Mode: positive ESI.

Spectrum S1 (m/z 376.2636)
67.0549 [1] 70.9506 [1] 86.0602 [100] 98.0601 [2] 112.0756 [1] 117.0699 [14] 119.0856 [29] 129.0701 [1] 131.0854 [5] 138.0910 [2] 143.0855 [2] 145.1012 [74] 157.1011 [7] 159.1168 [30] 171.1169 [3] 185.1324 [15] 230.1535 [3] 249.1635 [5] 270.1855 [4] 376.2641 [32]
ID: Ion formula probably C26H34NO+. It comes off at 7.3 min.
Peak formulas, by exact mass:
376.2641 precursor
270.1855 C18H24NO+
249.1635 C19H21+
185.1324 C14H17+
159.1168 C12H15+
157.1011 C12H13+
145.1012 C11H13+
131.0854 C10H11+
119.0856 C9H11+
117.0699 C9H9+
86.0602 C4H8NO+

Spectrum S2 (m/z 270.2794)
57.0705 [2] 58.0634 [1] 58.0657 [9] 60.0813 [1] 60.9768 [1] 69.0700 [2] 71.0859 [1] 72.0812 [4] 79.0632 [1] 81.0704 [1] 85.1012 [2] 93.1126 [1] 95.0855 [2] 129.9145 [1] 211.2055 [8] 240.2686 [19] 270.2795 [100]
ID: The ion is C17H36NO+. It comes off at 5.8 min.
Peak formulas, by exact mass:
270.2795 precursor
240.2686 C16H34N+ (CH2O lost)
211.2055 C14H27O+ (C3H9N lost)
95.0855 C7H11+
85.1012 C6H13+
81.0704 C6H9+
72.0812 C4H10N+
71.0859 C5H11+
69.0700 C5H9+
60.0813 C3H10N+
58.0657 C3H8N+
57.0705 C4H9+
Possible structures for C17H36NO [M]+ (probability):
26% trimethyl(3-oxotetradecyl)azanium, CCCCCCCCCCCC(=O)CC[N+](C)(C)C
14% trimethyl(5-oxotetradecyl)azanium, CCCCCCCCCC(=O)CCCC[N+](C)(C)C
4% CCCCCCCCCCC(=O)CCC[N+](C)(C)C (in silico)
56% something else

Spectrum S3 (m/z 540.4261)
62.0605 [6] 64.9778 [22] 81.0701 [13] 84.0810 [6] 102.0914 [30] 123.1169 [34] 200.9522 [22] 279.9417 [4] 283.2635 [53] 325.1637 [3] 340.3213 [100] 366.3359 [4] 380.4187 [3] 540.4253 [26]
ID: C31H58NO6+; most likely C31H57NO6 as [M+H]+. No structure assigned. Class: Fatty Acyls. It comes off at 7.4 min.
Peak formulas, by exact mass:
540.4253 precursor
366.3359 C23H44NO2+
340.3213 C21H42NO2+
283.2635 C18H35O2+
123.1169 C9H15+
102.0914 C5H12NO+
84.0810 C5H10N+
81.0701 C6H9+
62.0605 C2H8NO+
Possible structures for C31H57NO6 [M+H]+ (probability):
23% CCCCCCCCCCCCCCCC(=O)OCCN1C(C)(C)CC(OC(=O)CCC(=O)O)CC1(C)C (in silico)
77% something else

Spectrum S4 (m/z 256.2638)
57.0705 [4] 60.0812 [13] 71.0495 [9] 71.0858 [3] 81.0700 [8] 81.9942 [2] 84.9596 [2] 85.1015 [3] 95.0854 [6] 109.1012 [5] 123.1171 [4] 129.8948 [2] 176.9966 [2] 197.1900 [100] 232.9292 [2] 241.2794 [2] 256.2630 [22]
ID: C16H34NO+; most likely C16H34NO as [M]+. No structure assigned. It comes off at 4.9 min.
Peak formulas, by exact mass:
256.2630 precursor
197.1900 C13H25O+ (C3H9N lost)
109.1012 C8H13+
95.0854 C7H11+
81.0700 C6H9+
71.0495 C4H7O+
60.0812 C3H10N+
57.0705 C4H9+
Possible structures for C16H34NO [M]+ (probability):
19% CCCCCCCCCC(=O)CCC[N+](C)(C)C (in silico)
81% something else

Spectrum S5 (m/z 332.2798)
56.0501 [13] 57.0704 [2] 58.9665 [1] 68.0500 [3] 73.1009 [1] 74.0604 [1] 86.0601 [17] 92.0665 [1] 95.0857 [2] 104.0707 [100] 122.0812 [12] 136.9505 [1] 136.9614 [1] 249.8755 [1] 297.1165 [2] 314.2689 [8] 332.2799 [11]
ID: C18H38NO4+; most likely C18H37NO4 as [M+H]+. No structure assigned. It comes off at 5.7 min.
Peak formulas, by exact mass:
332.2799 precursor
314.2689 C18H36NO3+ (H2O lost)
122.0812 C4H12NO3+
104.0707 C4H10NO2+
86.0601 C4H8NO+
56.0501 C3H6N+
Possible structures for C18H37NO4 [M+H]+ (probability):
42% [bis(2-hydroxyethyl)amino] tetradecanoate, CCCCCCCCCCCCCC(=O)ON(CCO)CCO
5% CCCCCCCCCCCCCC(=O)OCC(N)(CO)CO (in silico)
53% something else

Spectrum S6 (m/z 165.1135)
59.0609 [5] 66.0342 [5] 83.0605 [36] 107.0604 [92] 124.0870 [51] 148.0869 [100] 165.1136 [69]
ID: The ion is C8H13N4+. It comes off at 11.8 min.
Peak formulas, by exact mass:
165.1136 precursor
148.0869 C8H10N3+ (NH3 lost)
124.0870 C6H10N3+ (C2H3N lost)
107.0604 C6H7N2+ (C2H6N2 lost)
83.0605 C4H7N2+ (C4H6N2 lost)
66.0342 C4H4N+ (C4H9N3 lost)
59.0609 C2H7N2+

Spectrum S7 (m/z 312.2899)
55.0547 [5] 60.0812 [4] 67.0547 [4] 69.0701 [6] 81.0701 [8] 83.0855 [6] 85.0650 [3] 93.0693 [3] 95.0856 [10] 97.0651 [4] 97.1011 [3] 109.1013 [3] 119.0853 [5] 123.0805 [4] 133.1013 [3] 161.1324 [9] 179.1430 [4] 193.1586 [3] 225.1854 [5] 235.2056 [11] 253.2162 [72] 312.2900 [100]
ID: The ion is C19H38NO2+. It comes off at 4.9 min.
Peak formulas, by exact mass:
312.2900 precursor
253.2162 C16H29O2+ (C3H9N lost)
235.2056 C16H27O+ (C3H11NO lost)
225.1854 C14H25O2+ (C5H13N lost)
161.1324 C12H17+
133.1013 C10H13+
123.0805 C8H11O+
119.0853 C9H11+
109.1013 C8H13+
97.1011 C7H13+
97.0651 C6H9O+
95.0856 C7H11+
93.0693 C7H9+
85.0650 C5H9O+
83.0855 C6H11+
81.0701 C6H9+
69.0701 C5H9+
67.0547 C5H7+
60.0812 C3H10N+
55.0547 C4H7+

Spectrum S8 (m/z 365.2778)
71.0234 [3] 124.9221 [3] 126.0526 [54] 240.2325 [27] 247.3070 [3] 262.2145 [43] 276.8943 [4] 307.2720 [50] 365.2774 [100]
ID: [M+Na]+ of C19H38N2O3: Lauramidopropyl betaine, CCCCCCCCCCCC(=O)NCCC[N+](C)(C)CC(=O)[O-], or an isomer much like it. Class: Carboxylic acids and derivatives. It comes off at 5.0 min.
Peak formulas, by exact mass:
365.2774 precursor
307.2720 C17H36N2NaO+ (C2H2O2 lost)
262.2145 C15H29NNaO+
240.2325 C15H30NO+
126.0526 C4H9NNaO2+
71.0234 C2H3N2O+
Possible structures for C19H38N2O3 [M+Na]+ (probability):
94% Lauramidopropyl betaine, CCCCCCCCCCCC(=O)NCCC[N+](C)(C)CC(=O)[O-]
6% something else

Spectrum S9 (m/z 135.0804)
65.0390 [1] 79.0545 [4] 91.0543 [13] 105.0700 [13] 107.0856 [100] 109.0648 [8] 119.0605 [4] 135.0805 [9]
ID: The ion is C9H11O+. It comes off at 5.6 min.
Peak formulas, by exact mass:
135.0805 precursor
109.0648 C7H9O+ (C2H2 lost)
107.0856 C8H11+ (CO lost)
105.0700 C8H9+ (CH2O lost)
91.0543 C7H7+ (C2H4O lost)

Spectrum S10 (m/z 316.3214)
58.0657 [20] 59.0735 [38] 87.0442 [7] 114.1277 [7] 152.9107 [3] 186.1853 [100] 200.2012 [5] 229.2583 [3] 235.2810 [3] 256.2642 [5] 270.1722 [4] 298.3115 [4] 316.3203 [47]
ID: The ion is C19H42NO2+. It comes off at 5.5 min.
Peak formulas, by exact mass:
316.3203 precursor
298.3115 C19H40NO+ (H2O lost)
256.2642 C16H34NO+ (C3H8O lost)
200.2012 C12H26NO+
186.1853 C11H24NO+
114.1277 C7H16N+
87.0442 C4H7O2+
58.0657 C3H8N+

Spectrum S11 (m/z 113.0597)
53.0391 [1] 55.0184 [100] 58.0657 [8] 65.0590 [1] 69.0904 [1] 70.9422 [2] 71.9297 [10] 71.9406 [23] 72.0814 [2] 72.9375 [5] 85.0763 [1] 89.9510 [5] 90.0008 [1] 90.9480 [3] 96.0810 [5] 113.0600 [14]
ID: The ion is C6H9O2+. It comes off at 5.3 min.
Peak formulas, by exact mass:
113.0600 precursor
55.0184 C3H3O+ (C3H6O lost)

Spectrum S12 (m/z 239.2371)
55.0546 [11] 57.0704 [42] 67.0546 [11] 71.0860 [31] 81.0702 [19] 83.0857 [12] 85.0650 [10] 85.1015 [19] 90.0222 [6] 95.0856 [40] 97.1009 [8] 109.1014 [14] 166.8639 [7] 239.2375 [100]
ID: The ion is C16H31O+. It comes off at 5.8 min.
Peak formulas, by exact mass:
239.2375 precursor
109.1014 C8H13+
97.1009 C7H13+
95.0856 C7H11+
85.1015 C6H13+
85.0650 C5H9O+
83.0857 C6H11+
81.0702 C6H9+
71.0860 C5H11+
67.0546 C5H7+
57.0704 C4H9+
55.0546 C4H7+

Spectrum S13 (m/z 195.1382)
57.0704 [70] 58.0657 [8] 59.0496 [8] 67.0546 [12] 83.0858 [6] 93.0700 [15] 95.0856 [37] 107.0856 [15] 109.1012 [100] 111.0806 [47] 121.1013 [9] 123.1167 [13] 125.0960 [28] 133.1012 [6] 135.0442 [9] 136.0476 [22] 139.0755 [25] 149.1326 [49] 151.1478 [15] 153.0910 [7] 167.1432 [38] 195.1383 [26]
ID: The ion is C12H19O2+. It comes off at 4.8 min.
Peak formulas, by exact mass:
195.1383 precursor
167.1432 C11H19O+ (CO lost)
153.0910 C9H13O2+ (C3H6 lost)
151.1478 C11H19+ (CO2 lost)
149.1326 C11H17+ (CH2O2 lost)
139.0755 C8H11O2+ (C4H8 lost)
133.1012 C10H13+ (C2H6O2 lost)
125.0960 C8H13O+ (C4H6O lost)
123.1167 C9H15+ (C3H4O2 lost)
121.1013 C9H13+ (C3H6O2 lost)
111.0806 C7H11O+ (C5H8O lost)
109.1012 C8H13+ (C4H6O2 lost)
107.0856 C8H11+ (C4H8O2 lost)
95.0856 C7H11+
93.0700 C7H9+
83.0858 C6H11+
67.0546 C5H7+
59.0496 C3H7O+
57.0704 C4H9+

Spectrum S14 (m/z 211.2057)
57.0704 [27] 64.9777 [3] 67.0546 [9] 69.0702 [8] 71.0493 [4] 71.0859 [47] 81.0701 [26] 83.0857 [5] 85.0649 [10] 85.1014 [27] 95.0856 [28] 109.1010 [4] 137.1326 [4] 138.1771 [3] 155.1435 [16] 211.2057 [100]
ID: The ion is C14H27O+. Class: Fatty Acyls. It comes off at 5.1 min.
Peak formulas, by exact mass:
211.2057 precursor
155.1435 C10H19O+ (C4H8 lost)
137.1326 C10H17+ (C4H10O lost)
109.1010 C8H13+
95.0856 C7H11+
85.1014 C6H13+
85.0649 C5H9O+
83.0857 C6H11+
81.0701 C6H9+
71.0859 C5H11+
71.0493 C4H7O+
69.0702 C5H9+
67.0546 C5H7+
57.0704 C4H9+

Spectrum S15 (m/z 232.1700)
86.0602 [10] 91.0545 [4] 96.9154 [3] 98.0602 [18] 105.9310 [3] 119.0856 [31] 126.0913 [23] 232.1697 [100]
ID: C15H22NO+; most likely C15H21NO as [M+H]+. No structure assigned. It comes off at 5.2 min.
Peak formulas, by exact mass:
232.1697 precursor
126.0913 C7H12NO+
119.0856 C9H11+
98.0602 C5H8NO+
91.0545 C7H7+
86.0602 C4H8NO+

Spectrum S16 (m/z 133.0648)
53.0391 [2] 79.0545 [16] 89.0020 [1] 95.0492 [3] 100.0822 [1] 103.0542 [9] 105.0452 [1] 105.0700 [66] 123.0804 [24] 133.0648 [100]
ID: The ion is C9H9O+. It comes off at 5.3 min.
Peak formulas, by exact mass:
133.0648 precursor
105.0700 C8H9+ (CO lost)
103.0542 C8H7+ (CH2O lost)
95.0492 C6H7O+ (C3H2 lost)
79.0545 C6H7+ (C3H2O lost)

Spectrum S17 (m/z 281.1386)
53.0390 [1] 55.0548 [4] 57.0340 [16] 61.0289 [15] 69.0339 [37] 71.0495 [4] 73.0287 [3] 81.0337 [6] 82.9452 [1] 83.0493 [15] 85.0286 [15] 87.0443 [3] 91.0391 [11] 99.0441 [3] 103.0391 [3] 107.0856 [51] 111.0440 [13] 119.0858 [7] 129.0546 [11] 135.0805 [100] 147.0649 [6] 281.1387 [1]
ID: The ion is C15H21O5+. It comes off at 5.6 min.
Peak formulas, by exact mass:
281.1387 precursor
147.0649 C6H11O4+
135.0805 C9H11O+
129.0546 C6H9O3+
119.0858 C9H11+
111.0440 C6H7O2+
107.0856 C8H11+
91.0391 C3H7O3+
85.0286 C4H5O2+
83.0493 C5H7O+
81.0337 C5H5O+
69.0339 C4H5O+
61.0289 C2H5O2+
57.0340 C3H5O+
Possible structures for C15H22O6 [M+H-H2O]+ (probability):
27% Cc1ccc(C2OC(CO)C(O)C(C(O)CO)O2)cc1C
9% Cc1ccc(C2OCC(O)C(C(O)C(O)CO)O2)cc1C
7% Cc1ccc(C2OCC(O)C(C(O)C(O)CO)O2)c(C)c1
57% something else

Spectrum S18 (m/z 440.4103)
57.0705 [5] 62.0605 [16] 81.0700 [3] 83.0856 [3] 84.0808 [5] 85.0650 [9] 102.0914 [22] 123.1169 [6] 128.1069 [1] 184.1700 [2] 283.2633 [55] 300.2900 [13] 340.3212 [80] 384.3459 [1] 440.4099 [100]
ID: C27H54NO3+; most likely C27H53NO3 as [M+H]+. No structure assigned. Class: Fatty Acyls. It comes off at 7.2 min.
Peak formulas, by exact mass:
440.4099 precursor
340.3212 C21H42NO2+
300.2900 C18H38NO2+
283.2633 C18H35O2+
123.1169 C9H15+
102.0914 C5H12NO+
85.0650 C5H9O+
84.0808 C5H10N+
62.0605 C2H8NO+
57.0705 C4H9+
Possible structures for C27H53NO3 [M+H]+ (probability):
20% CCCCCCCCCCCCCCCC(=O)OCCN1C(C)(C)CC(O)CC1(C)C (in silico)
80% something else

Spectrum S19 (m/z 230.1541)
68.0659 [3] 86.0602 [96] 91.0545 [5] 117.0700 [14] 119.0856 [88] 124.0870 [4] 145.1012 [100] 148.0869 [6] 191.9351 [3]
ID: The ion is C15H20NO+. It comes off at 7.4 min.
Peak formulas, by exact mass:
145.1012 C11H13+ (C4H7NO lost)
119.0856 C9H11+
117.0700 C9H9+
91.0545 C7H7+
86.0602 C4H8NO+

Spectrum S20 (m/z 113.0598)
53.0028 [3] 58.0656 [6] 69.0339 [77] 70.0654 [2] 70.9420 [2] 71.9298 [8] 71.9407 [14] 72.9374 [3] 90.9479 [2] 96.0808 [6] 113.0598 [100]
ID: The ion is C6H9O2+. It comes off at 4.9 min.
Peak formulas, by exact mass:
113.0598 precursor
69.0339 C4H5O+ (C2H4O lost)
Possible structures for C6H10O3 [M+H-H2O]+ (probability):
43% (Hydroxyethyl)methacrylate, C=C(C)C(=O)OCCO
57% something else

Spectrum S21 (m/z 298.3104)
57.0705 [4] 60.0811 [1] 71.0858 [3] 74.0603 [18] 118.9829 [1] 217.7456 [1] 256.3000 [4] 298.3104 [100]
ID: C19H40NO+; most likely C19H39NO as [M+H]+. No structure assigned. It comes off at 8.9 min.
Peak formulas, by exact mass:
298.3104 precursor
256.3000 C17H38N+ (C2H2O lost)
74.0603 C3H8NO+
71.0858 C5H11+
60.0811 C3H10N+
57.0705 C4H9+
Possible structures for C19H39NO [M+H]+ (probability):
18% N-hexadecyl-N-methylacetamide, CCCCCCCCCCCCCCCCN(C)C(C)=O
82% something else

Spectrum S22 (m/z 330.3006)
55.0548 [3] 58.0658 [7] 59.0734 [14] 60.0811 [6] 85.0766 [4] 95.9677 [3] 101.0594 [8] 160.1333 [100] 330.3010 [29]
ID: Ion formula probably C19H40NO3+. Class: Carboxylic acids and derivatives. It comes off at 5.1 min.
Peak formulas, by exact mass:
330.3010 precursor
160.1333 C8H18NO2+
101.0594 C5H9O2+
60.0811 C3H10N+
58.0658 C3H8N+

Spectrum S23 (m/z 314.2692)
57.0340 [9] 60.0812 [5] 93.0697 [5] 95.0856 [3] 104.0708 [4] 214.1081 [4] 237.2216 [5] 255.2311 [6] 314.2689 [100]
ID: The ion is C18H36NO3+. It comes off at 5.7 min.
Peak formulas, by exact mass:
314.2689 precursor
255.2311 C16H31O2+ (C2H5NO lost)
237.2216 C16H29O+ (C2H7NO2 lost)
104.0708 C4H10NO2+
95.0856 C7H11+
93.0697 C7H9+
60.0812 C3H10N+
57.0340 C3H5O+

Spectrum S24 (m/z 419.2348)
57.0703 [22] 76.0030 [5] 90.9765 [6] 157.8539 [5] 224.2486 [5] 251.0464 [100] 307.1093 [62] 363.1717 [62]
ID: The ion is C24H36O4P+. Class: Organic phosphoric acids and derivatives. Possibly formed in the source. It comes off at 7.6 min.
Peak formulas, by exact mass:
363.1717 C20H28O4P+ (C4H8 lost)
307.1093 C16H20O4P+
251.0464 C12H12O4P+
57.0703 C4H9+

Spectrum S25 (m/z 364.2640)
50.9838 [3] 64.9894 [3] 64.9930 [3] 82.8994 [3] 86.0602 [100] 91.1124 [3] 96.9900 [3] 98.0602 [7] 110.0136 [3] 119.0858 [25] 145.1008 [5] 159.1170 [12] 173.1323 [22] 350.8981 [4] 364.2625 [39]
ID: The ion is C25H34NO+. It comes off at 7.4 min.
Peak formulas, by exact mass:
364.2625 precursor
173.1323 C13H17+
159.1170 C12H15+
145.1008 C11H13+
119.0858 C9H11+
98.0602 C5H8NO+
86.0602 C4H8NO+

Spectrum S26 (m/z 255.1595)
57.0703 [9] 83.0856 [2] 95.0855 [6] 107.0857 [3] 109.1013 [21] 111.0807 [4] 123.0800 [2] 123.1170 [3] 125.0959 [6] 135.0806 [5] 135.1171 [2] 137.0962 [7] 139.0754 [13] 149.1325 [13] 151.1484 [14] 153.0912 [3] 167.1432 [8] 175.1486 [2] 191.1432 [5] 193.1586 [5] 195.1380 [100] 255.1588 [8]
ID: The ion is C14H23O4+. It comes off at 4.8 min.
Peak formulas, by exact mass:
255.1588 precursor
195.1380 C12H19O2+ (C2H4O2 lost)
193.1586 C13H21O+ (CH2O3 lost)
191.1432 C13H19O+ (CH2O2 + H2O lost)
167.1432 C11H19O+ (C3H4O3 lost)
151.1484 C11H19+
149.1325 C11H17+
139.0754 C8H11O2+
137.0962 C9H13O+
135.0806 C9H11O+
125.0959 C8H13O+
109.1013 C8H13+
95.0855 C7H11+
57.0703 C4H9+

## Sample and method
Source given for the study: environmental samples
MS platform: Q Exactive
Study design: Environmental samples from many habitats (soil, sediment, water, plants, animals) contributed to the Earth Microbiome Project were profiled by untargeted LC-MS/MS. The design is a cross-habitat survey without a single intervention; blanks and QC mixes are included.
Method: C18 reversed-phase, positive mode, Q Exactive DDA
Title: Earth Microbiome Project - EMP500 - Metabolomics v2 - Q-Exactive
